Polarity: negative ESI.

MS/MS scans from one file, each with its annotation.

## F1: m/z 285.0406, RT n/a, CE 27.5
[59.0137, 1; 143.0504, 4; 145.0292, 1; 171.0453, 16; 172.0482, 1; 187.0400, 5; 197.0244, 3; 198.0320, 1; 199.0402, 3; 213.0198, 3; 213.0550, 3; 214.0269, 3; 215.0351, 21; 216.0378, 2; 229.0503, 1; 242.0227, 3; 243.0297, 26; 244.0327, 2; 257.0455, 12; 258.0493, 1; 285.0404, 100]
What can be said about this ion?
Ion formula C15H9O6-; adduct and structure open.
Peak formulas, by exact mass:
- m/z 285.0404 C15H9O6- precursor
- m/z 257.0455 C14H9O5- (CO lost)
- m/z 243.0297 C13H7O5- (C2H2O lost)
- m/z 229.0503 C13H9O4- (C2O2 lost)
- m/z 215.0351 C12H7O4- (C3H2O2 lost)
- m/z 213.0550 C13H9O3- (C2O3 lost)
- m/z 199.0402 C12H7O3- (C3H2O3 lost)
- m/z 187.0400 C11H7O3- (C4H2O3 lost)
- m/z 171.0453 C11H7O2- (C4H2O4 lost)
- m/z 145.0292 C9H5O2- (C6H4O4 lost)

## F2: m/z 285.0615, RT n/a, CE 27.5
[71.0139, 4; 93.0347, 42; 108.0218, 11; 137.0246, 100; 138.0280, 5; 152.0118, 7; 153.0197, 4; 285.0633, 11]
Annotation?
Ion formula C12H13O8-; adduct and structure open.
Peak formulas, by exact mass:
- m/z 285.0633 C12H13O8- precursor
- m/z 153.0197 C7H5O4- (C5H8O4 lost)
- m/z 137.0246 C7H5O3- (C5H8O5 lost)
- m/z 108.0218 C6H4O2-•
- m/z 93.0347 C6H5O- (C6H8O7 lost)
- m/z 71.0139 C3H3O2-

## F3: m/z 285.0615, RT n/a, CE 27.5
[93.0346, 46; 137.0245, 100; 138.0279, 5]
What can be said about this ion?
Ion formula C12H13O8-; adduct and structure open.
Peak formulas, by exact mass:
- m/z 137.0245 C7H5O3- (C5H8O5 lost)
- m/z 93.0346 C6H5O- (C6H8O7 lost)
